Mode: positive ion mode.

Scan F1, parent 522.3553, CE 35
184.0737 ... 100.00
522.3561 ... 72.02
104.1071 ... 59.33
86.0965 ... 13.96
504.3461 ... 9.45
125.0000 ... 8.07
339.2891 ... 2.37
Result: lysophosphatidylcholine; LPC 18:1; C26H52NO7P; [M+H]+. Retention 293 s.
Peak formulas, by exact mass: m/z 86.0965 C5H12N+; m/z 104.1071 C5H14NO+; m/z 125.0000 C2H6O4P+; m/z 184.0737 C5H15NO4P+; m/z 504.3461 C26H51NO6P+ (H2O lost); m/z 522.3561 precursor

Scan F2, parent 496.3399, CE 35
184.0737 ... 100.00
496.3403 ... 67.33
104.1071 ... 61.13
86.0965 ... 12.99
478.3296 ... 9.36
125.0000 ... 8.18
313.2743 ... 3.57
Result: Lipid: LPC 16:0 (C24H50NO7P, [M+H]+). Retention 294 s.
Peak formulas, by exact mass: m/z 86.0965 C5H12N+; m/z 104.1071 C5H14NO+; m/z 125.0000 C2H6O4P+; m/z 184.0737 C5H15NO4P+; m/z 478.3296 C24H49NO6P+ (H2O lost); m/z 496.3403 precursor

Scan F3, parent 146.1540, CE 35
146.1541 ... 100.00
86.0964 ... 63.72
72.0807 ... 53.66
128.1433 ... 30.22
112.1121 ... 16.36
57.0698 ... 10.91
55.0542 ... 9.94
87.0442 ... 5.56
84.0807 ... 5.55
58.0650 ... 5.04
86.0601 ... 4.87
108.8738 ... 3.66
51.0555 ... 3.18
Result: C8H20NO+; most likely C8H19NO as [M+H]+. No structure assigned. Retention 294 s.
Peak formulas, by exact mass: m/z 55.0542 C4H7+ (C4H13NO lost); m/z 57.0698 C4H9+ (C4H11NO lost); m/z 58.0650 C3H8N+ (C5H12O lost); m/z 72.0807 C4H10N+ (C4H10O lost); m/z 84.0807 C5H10N+ (C3H10O lost); m/z 86.0964 C5H12N+ (C3H8O lost); m/z 112.1121 C7H14N+ (CH6O lost); m/z 128.1433 C8H18N+ (H2O lost); m/z 146.1541 precursor

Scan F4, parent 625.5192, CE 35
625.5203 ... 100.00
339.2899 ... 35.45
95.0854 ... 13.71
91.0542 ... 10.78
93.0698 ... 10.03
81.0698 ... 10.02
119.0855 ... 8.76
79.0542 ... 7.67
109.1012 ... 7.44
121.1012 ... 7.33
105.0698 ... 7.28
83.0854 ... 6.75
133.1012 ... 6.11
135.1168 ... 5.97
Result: C41H69O4+; most likely C41H70O5 as [M+H-H2O]+. No structure assigned. Class: Glycerolipids. Retention 295 s.
Peak formulas, by exact mass: m/z 79.0542 C6H7+; m/z 81.0698 C6H9+; m/z 83.0854 C6H11+; m/z 91.0542 C7H7+; m/z 93.0698 C7H9+; m/z 95.0854 C7H11+; m/z 105.0698 C8H9+; m/z 109.1012 C8H13+; m/z 119.0855 C9H11+; m/z 121.1012 C9H13+; m/z 133.1012 C10H13+; m/z 135.1168 C10H15+; m/z 339.2899 C21H39O3+; m/z 625.5203 precursor

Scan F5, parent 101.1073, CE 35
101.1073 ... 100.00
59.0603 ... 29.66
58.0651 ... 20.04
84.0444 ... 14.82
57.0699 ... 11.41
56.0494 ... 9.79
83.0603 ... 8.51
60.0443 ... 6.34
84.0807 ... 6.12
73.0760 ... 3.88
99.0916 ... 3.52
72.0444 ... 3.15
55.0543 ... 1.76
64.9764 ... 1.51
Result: C5H13N2+; most likely C5H12N2 as [M+H]+. No structure assigned. Retention 298 s.
Chance of each structure for C5H12N2 [M+H]+: N-Methylpiperazine, CN1CCNCC1, p=11%; 1,4-Diazacycloheptane, C1CNCCNC1, p=8%; 2-methylpiperazine, CC1CNCCN1, p=4%; something else, p=77%
Peak formulas, by exact mass: m/z 55.0543 C4H7+ (CH6N2 lost); m/z 56.0494 C3H6N+ (C2H7N lost); m/z 57.0699 C4H9+ (CH4N2 lost); m/z 58.0651 C3H8N+ (C2H5N lost); m/z 59.0603 C2H7N2+ (C3H6 lost); m/z 73.0760 C3H9N2+ (C2H4 lost); m/z 84.0807 C5H10N+ (NH3 lost); m/z 101.1073 precursor

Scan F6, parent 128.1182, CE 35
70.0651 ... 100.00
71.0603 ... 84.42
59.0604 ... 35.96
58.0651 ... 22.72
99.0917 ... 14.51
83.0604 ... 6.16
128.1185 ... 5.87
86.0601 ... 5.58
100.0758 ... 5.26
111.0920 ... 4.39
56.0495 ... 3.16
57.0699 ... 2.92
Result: C6H14N3+; most likely C6H13N3 as [M+H]+. No structure assigned. Retention 304 s.
Peak formulas, by exact mass: m/z 58.0651 C3H8N+ (C3H6N2 lost); m/z 59.0604 C2H7N2+ (C4H7N lost); m/z 70.0651 C4H8N+ (C2H6N2 lost); m/z 71.0603 C3H7N2+ (C3H7N lost); m/z 83.0604 C4H7N2+ (C2H7N lost); m/z 99.0917 C5H11N2+ (CH3N lost); m/z 111.0920 C6H11N2+ (NH3 lost); m/z 128.1185 precursor

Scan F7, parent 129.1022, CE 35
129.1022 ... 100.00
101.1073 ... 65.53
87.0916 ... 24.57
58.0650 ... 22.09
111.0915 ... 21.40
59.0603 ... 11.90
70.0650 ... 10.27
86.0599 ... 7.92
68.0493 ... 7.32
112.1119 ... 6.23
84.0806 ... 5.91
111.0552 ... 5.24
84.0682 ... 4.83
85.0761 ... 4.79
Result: C6H13N2O+; most likely C6H12N2O as [M+H]+. No structure assigned. Retention 305 s.
Chance of each structure for C6H12N2O [M+H]+: 4-methylpiperazine-1-carbaldehyde, CN1CCN(C=O)CC1, p=35%; 1-Acetylpiperazine, CC(=O)N1CCNCC1, p=4%; something else, p=61%
Peak formulas, by exact mass: m/z 58.0650 C3H8N+ (C3H5NO lost); m/z 59.0603 C2H7N2+ (C4H6O lost); m/z 68.0493 C4H6N+ (C2H7NO lost); m/z 70.0650 C4H8N+ (C2H5NO lost); m/z 84.0806 C5H10N+ (CH3NO lost); m/z 85.0761 C4H9N2+ (C2H4O lost); m/z 86.0599 C4H8NO+ (C2H5N lost); m/z 87.0916 C4H11N2+ (C2H2O lost); m/z 101.1073 C5H13N2+ (CO lost); m/z 111.0915 C6H11N2+ (H2O lost); m/z 129.1022 precursor

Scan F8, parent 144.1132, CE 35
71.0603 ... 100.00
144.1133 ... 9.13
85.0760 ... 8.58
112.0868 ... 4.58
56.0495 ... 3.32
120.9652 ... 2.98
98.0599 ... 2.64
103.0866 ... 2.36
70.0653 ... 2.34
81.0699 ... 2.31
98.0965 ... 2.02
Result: The ion is C6H14N3O+. Retention 305 s.
Peak formulas, by exact mass: m/z 71.0603 C3H7N2+ (C3H7NO lost); m/z 85.0760 C4H9N2+ (C2H5NO lost); m/z 112.0868 C5H10N3+ (CH4O lost); m/z 144.1133 precursor

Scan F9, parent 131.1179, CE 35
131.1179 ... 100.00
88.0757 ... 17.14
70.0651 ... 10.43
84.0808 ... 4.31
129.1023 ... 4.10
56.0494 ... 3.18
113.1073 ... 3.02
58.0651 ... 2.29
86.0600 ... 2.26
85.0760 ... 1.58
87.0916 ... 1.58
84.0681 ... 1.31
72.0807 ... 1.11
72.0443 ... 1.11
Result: [M+H]+ of C6H14N2O. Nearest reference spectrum 1-Piperazineethanol, C1CNCCN1CCO; the fit is partial, so an isomer is as likely. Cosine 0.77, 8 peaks. Retention 306 s.
Peak formulas, by exact mass: m/z 56.0494 C3H6N+ (C3H9NO lost); m/z 58.0651 C3H8N+ (C3H7NO lost); m/z 70.0651 C4H8N+ (C2H7NO lost); m/z 84.0808 C5H10N+ (CH5NO lost); m/z 88.0757 C4H10NO+ (C2H5N lost); m/z 113.1073 C6H13N2+ (H2O lost); m/z 131.1179 precursor

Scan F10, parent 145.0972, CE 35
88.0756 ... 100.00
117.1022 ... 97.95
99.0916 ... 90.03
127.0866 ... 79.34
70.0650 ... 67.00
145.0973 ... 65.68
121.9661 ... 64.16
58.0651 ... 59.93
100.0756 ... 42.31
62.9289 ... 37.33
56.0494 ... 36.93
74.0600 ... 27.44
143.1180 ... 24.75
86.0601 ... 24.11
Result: C6H13N2O2+; most likely C6H12N2O2 as [M+H]+. No structure assigned. Class: Carboxylic acids and derivatives. Retention 310 s.
Chance of each structure for C6H12N2O2 [M+H]+: 1-(2-hydroxyethyl)piperazin-2-one, O=C1CNCCN1CCO, p=34%; 4-(2-hydroxyethyl)piperazin-2-one, O=C1CN(CCO)CCN1, p=10%; something else, p=56%
Peak formulas, by exact mass: m/z 56.0494 C3H6N+ (C3H7NO2 lost); m/z 58.0651 C3H8N+ (C3H5NO2 lost); m/z 70.0650 C4H8N+ (C2H5NO2 lost); m/z 74.0600 C3H8NO+ (C3H5NO lost); m/z 86.0601 C4H8NO+ (C2H5NO lost); m/z 88.0756 C4H10NO+ (C2H3NO lost); m/z 99.0916 C5H11N2+ (CH2O2 lost); m/z 100.0756 C5H10NO+ (CH3NO lost); m/z 117.1022 C5H13N2O+ (CO lost); m/z 127.0866 C6H11N2O+ (H2O lost); m/z 145.0973 precursor

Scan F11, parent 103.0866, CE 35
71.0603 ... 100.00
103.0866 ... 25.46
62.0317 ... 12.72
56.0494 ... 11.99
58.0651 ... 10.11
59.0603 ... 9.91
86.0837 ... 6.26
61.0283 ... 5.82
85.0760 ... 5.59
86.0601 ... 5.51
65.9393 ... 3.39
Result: C4H11N2O+; most likely C4H10N2O as [M+H]+. No structure assigned. Retention 311 s.
Chance of each structure for C4H10N2O [M+H]+: methyl-oxido-propan-2-yliminoazanium, CC(C)N=[N+](C)[O-], p=7%; N'-hydroxy-2-methylpropanimidamide, CC(C)C(N)=NO, p=3%; something else, p=90%
Peak formulas, by exact mass: m/z 56.0494 C3H6N+ (CH5NO lost); m/z 58.0651 C3H8N+ (CH3NO lost); m/z 59.0603 C2H7N2+ (C2H4O lost); m/z 71.0603 C3H7N2+ (CH4O lost); m/z 85.0760 C4H9N2+ (H2O lost); m/z 86.0601 C4H8NO+ (NH3 lost); m/z 103.0866 precursor

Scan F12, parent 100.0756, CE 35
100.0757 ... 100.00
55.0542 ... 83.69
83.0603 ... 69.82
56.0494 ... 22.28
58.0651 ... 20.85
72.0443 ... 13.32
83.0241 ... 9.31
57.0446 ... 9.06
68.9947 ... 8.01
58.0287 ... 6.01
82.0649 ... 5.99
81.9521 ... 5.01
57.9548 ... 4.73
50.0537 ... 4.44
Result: The ion is C5H10NO+. Retention 320 s.
Peak formulas, by exact mass: m/z 55.0542 C4H7+ (CH3NO lost); m/z 56.0494 C3H6N+ (C2H4O lost); m/z 58.0287 C2H4NO+ (C3H6 lost); m/z 58.0651 C3H8N+ (C2H2O lost); m/z 72.0443 C3H6NO+ (C2H4 lost); m/z 82.0649 C5H8N+ (H2O lost); m/z 100.0757 precursor

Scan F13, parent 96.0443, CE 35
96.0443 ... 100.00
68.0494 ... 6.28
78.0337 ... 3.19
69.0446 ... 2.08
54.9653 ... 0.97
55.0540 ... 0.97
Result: C5H6NO+; most likely C5H5NO as [M+H]+. No structure assigned. Retention 321 s.
Chance of each structure for C5H5NO [M+H]+: 3-hydroxypyridine, Oc1cccnc1, p=8%; 2-Pyridone, O=c1cccc[nH]1, p=8%; 4-Pyridinol, O=c1cc[nH]cc1, p=8%; something else, p=76%
Peak formulas, by exact mass: m/z 68.0494 C4H6N+ (CO lost); m/z 78.0337 C5H4N+ (H2O lost); m/z 96.0443 precursor

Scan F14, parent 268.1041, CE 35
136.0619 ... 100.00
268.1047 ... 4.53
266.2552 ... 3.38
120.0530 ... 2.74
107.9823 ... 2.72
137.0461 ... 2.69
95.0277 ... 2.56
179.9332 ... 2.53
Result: C10H14N5O4+; most likely C10H13N5O4 as [M+H]+. No structure assigned. Retention 322 s.
Chance of each structure for C10H13N5O4 [M+H]+: Adenosine, Nc1ncnc2c1ncn2C1OC(CO)C(O)C1O, p=33%; 2-(hydroxymethyl)-5-(2-imino-1H-purin-9-yl)oxolane-3,4-diol, N=c1nc2c(c[nH]1)ncn2C1OC(CO)C(O)C1O, p=6%; 2-(6-aminopurin-9-yl)oxane-3,4,5-triol, Nc1ncnc2c1ncn2C1OCC(O)C(O)C1O, p=4%; something else, p=57%
Peak formulas, by exact mass: m/z 136.0619 C5H6N5+; m/z 268.1047 precursor

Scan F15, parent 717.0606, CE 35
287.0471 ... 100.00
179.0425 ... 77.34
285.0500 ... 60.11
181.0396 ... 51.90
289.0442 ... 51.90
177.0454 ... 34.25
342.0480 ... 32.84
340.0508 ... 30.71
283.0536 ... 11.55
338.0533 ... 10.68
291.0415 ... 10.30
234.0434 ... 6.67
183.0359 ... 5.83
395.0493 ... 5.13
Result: Unknown. Retention 324 s.

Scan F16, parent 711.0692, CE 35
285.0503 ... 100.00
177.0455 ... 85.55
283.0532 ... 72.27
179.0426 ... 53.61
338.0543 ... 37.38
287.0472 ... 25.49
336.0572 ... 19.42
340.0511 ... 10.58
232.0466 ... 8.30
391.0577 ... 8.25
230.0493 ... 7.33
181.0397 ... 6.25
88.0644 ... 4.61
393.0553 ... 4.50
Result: No annotation. Retention 325 s.

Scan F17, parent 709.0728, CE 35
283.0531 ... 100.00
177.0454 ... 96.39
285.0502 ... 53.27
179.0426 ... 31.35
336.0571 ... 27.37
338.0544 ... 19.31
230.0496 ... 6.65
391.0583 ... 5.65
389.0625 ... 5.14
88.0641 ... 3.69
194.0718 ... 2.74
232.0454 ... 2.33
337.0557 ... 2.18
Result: No confident match or formula. Retention 327 s.

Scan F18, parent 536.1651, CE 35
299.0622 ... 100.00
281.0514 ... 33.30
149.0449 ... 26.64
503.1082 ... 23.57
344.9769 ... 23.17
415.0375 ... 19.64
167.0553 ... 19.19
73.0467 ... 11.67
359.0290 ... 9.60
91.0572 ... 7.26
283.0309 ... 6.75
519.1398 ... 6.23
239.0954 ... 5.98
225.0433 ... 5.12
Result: No confident match or formula. Retention 329 s.

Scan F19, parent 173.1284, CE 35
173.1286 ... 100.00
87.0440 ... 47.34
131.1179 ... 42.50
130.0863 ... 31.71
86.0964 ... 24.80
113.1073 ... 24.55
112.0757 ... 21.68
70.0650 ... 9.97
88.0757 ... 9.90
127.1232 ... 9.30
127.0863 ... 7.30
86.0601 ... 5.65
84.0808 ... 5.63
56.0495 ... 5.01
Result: C8H17N2O2+; most likely C8H16N2O2 as [M+H]+. No structure assigned. Retention 339 s.
Chance of each structure for C8H16N2O2 [M+H]+: CC(=O)C(=O)NCCCCCN (in silico), p=13%; N-(5-formamidopentyl)acetamide, CC(=O)NCCCCCNC=O (in silico), p=5%; 1-[4-(2-hydroxyethyl)piperazin-1-yl]ethanone, CC(=O)N1CCN(CCO)CC1, p=3%; something else, p=79%
Peak formulas, by exact mass: m/z 56.0495 C3H6N+; m/z 70.0650 C4H8N+; m/z 84.0808 C5H10N+ (C3H7NO2 lost); m/z 86.0601 C4H8NO+ (C4H9NO lost); m/z 86.0964 C5H12N+ (C3H5NO2 lost); m/z 87.0440 C4H7O2+ (C4H10N2 lost); m/z 88.0757 C4H10NO+ (C4H7NO lost); m/z 112.0757 C6H10NO+ (C2H7NO lost); m/z 113.1073 C6H13N2+ (C2H4O2 lost); m/z 127.0863 C6H11N2O+ (C2H6O lost); m/z 127.1232 C7H15N2+ (CH2O2 lost); m/z 130.0863 C6H12NO2+ (C2H5N lost); m/z 131.1179 C6H15N2O+ (C2H2O lost); m/z 173.1286 precursor

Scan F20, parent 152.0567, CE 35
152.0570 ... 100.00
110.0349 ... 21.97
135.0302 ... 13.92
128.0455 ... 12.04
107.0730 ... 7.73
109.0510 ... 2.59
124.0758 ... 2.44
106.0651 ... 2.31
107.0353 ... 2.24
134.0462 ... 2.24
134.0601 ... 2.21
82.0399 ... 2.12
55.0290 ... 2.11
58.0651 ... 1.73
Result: The ion is C5H6N5O+. Class: Imidazopyrimidines. Retention 340 s.
Peak formulas, by exact mass: m/z 55.0290 C2H3N2+ (C3H3N3O lost); m/z 82.0399 C3H4N3+ (C2H2N2O lost); m/z 107.0353 C4H3N4+ (CH3NO lost); m/z 109.0510 C4H5N4+ (HNCO lost); m/z 110.0349 C4H4N3O+ (CH2N2 lost); m/z 134.0462 C5H4N5+ (H2O lost); m/z 135.0302 C5H3N4O+ (NH3 lost); m/z 152.0570 precursor

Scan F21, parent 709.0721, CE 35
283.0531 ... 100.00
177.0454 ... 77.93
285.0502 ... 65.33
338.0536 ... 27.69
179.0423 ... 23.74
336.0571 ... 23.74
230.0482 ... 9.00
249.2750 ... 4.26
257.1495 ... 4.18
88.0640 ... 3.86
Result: Unassigned. Retention 342 s.

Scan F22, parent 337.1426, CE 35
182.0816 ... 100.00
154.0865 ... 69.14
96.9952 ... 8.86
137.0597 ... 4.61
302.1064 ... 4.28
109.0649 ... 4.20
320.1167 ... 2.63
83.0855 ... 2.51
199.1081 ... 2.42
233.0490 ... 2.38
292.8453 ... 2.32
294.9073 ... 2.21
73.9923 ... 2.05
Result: Ion formula probably C13H25N2O6S+. Retention 342 s.
Peak formulas, by exact mass: m/z 96.9952 CH5O3S+; m/z 109.0649 C7H9O+; m/z 137.0597 C8H9O2+; m/z 154.0865 C8H12NO2+; m/z 182.0816 C9H12NO3+; m/z 302.1064 C13H20NO5S+ (H2O + NH3 lost)

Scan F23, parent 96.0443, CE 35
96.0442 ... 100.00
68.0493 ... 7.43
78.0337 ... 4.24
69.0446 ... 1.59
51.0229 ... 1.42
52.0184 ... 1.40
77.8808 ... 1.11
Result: The ion is C5H6NO+. May be an in-source fragment. Retention 343 s.
Peak formulas, by exact mass: m/z 51.0229 C4H3+ (CH3NO lost); m/z 52.0184 C3H2N+ (C2H4O lost); m/z 68.0493 C4H6N+ (CO lost); m/z 78.0337 C5H4N+ (H2O lost); m/z 96.0442 precursor

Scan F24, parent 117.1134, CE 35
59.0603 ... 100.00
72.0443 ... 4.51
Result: The ion is C4H13N4+. Retention 345 s.
Peak formulas, by exact mass: m/z 59.0603 C2H7N2+ (C2H6N2 lost)

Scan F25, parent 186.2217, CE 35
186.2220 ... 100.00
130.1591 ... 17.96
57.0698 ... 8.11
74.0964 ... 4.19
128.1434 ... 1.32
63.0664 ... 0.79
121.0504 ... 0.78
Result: The ion is C12H28N+. Class: Organonitrogen compounds. Retention 349 s.
Peak formulas, by exact mass: m/z 57.0698 C4H9+; m/z 74.0964 C4H12N+; m/z 128.1434 C8H18N+ (C4H10 lost); m/z 130.1591 C8H20N+ (C4H8 lost); m/z 186.2220 precursor

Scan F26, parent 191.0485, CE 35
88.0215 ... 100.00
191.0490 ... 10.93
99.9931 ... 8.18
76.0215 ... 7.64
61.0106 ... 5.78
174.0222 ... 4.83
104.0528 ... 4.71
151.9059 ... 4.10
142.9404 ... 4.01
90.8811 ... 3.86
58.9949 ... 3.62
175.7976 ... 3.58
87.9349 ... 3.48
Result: C6H11N2O3S+; most likely C6H10N2O3S as [M+H]+. No structure assigned. Class: Carboxylic acids and derivatives. Retention 350 s.
Chance of each structure for C6H10N2O3S [M+H]+: 2-[[(4R)-1,3-thiazolidine-4-carbonyl]amino]acetic acid, O=C(O)CNC(=O)C1CSCN1 (in silico), p=19%; something else, p=81%
Peak formulas, by exact mass: m/z 61.0106 C2H5S+; m/z 76.0215 C2H6NS+; m/z 88.0215 C3H6NS+; m/z 104.0528 C4H10NS+ (C2HNO3 lost); m/z 174.0222 C6H8NO3S+ (NH3 lost); m/z 191.0490 precursor

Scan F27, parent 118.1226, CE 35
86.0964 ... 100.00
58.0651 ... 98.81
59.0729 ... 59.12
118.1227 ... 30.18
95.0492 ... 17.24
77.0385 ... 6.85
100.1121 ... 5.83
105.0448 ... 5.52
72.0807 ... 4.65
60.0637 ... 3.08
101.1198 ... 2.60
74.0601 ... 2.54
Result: The ion is C6H16NO+. Retention 356 s.
Peak formulas, by exact mass: m/z 58.0651 C3H8N+ (C3H8O lost); m/z 72.0807 C4H10N+ (C2H6O lost); m/z 86.0964 C5H12N+ (CH4O lost); m/z 100.1121 C6H14N+ (H2O lost); m/z 118.1227 precursor

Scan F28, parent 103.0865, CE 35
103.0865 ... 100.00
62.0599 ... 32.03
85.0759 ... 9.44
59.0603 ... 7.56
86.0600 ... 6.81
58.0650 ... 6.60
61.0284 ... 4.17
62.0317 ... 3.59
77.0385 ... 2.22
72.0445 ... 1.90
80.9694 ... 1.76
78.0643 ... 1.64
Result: The ion is C4H11N2O+. Class: Organonitrogen compounds. Retention 356 s.
Peak formulas, by exact mass: m/z 58.0650 C3H8N+ (CH3NO lost); m/z 59.0603 C2H7N2+ (C2H4O lost); m/z 62.0599 C2H8NO+ (C2H3N lost); m/z 72.0445 C3H6NO+ (CH5N lost); m/z 85.0759 C4H9N2+ (H2O lost); m/z 86.0600 C4H8NO+ (NH3 lost); m/z 103.0865 precursor

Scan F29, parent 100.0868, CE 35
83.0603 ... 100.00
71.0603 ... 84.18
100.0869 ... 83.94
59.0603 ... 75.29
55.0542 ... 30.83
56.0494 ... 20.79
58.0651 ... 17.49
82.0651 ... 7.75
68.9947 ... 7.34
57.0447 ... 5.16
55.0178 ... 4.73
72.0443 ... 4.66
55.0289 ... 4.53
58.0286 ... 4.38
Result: The ion is C4H10N3+. Class: Organonitrogen compounds. Retention 358 s.
Peak formulas, by exact mass: m/z 55.0289 C2H3N2+ (C2H7N lost); m/z 56.0494 C3H6N+ (CH4N2 lost); m/z 57.0447 C2H5N2+ (C2H5N lost); m/z 58.0651 C3H8N+ (CH2N2 lost); m/z 59.0603 C2H7N2+ (C2H3N lost); m/z 71.0603 C3H7N2+ (CH3N lost); m/z 83.0603 C4H7N2+ (NH3 lost); m/z 100.0869 precursor

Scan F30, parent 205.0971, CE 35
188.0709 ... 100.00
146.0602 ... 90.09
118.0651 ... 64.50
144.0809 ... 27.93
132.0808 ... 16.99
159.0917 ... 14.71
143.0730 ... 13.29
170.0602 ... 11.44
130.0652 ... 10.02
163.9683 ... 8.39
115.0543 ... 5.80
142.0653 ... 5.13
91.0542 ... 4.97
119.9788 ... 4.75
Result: Tryptophan, C11H12N2O2, [M+H]+, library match (level 2). SMILES NC(Cc1c[nH]c2ccccc12)C(=O)O. Compound class: Organoheterocyclic compounds > Indoles and derivatives. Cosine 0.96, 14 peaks. Retention 361 s.
Peak formulas, by exact mass: m/z 91.0542 C7H7+; m/z 115.0543 C9H7+ (C2H6N2O2 lost); m/z 118.0651 C8H8N+ (C3H5NO2 lost); m/z 130.0652 C9H8N+ indolylmethyl (quinolinium); m/z 132.0808 C9H10N+ (C2H3NO2 lost); m/z 142.0653 C10H8N+ (CH5NO2 lost); m/z 143.0730 C10H9N+•; m/z 144.0809 C10H10N+ (CH3NO2 lost); m/z 146.0602 C9H8NO+ (C2H5NO lost); m/z 159.0917 C10H11N2+ tryptophan immonium; m/z 170.0602 C11H8NO+ (H2O + NH3 lost); m/z 188.0709 C11H10NO2+ (NH3 lost)

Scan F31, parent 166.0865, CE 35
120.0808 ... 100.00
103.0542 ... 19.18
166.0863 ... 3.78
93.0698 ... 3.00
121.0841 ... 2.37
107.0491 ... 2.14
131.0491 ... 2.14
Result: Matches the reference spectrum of Phenylalanine. Formula C9H11NO2, ion [M+H]+, structure NC(Cc1ccccc1)C(=O)O. Class: Carboxylic acids and derivatives. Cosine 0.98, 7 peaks. Retention 362 s.
Peak formulas, by exact mass: m/z 93.0698 C7H9+ (C2H3NO2 lost); m/z 103.0542 C8H7+ (CH5NO2 lost); m/z 107.0491 C7H7O+ (C2H5NO lost); m/z 120.0808 C8H10N+ (CH2O2 lost); m/z 131.0491 C9H7O+ (H2O + NH3 lost); m/z 166.0863 precursor

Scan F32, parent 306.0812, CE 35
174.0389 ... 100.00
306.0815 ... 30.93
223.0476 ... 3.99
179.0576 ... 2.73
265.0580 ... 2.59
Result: C10H13N5NaO5+; most likely C10H13N5O5 as [M+Na]+. No structure assigned. Class: Purine nucleosides. Another ion of the same compound would help confirm this. Retention 364 s.
Peak formulas, by exact mass: m/z 174.0389 C5H5N5NaO+; m/z 306.0815 precursor

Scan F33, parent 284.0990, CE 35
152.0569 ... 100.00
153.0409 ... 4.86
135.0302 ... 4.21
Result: C10H14N5O5+; most likely C10H13N5O5 as [M+H]+. No structure assigned. Class: Purine nucleosides. Retention 365 s.
Chance of each structure for C10H13N5O5 [M+H]+: Guanosine, Nc1nc2c(ncn2C2OC(CO)C(O)C2O)c(=O)[nH]1, p=35%; something else, p=65%
Peak formulas, by exact mass: m/z 135.0302 C5H3N4O+; m/z 152.0569 C5H6N5O+; m/z 153.0409 C5H5N4O2+

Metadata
Organism: Homo sapiens
Acquired on: Thermo Orbitrap Fusion Lumos Tribrid
This injection: clinical group: leukemia; method: HILIC positive mode; material: pre-infusion CD19 CAR-T cells; outcome: Long term responders; sample source: CAR-T cells
Data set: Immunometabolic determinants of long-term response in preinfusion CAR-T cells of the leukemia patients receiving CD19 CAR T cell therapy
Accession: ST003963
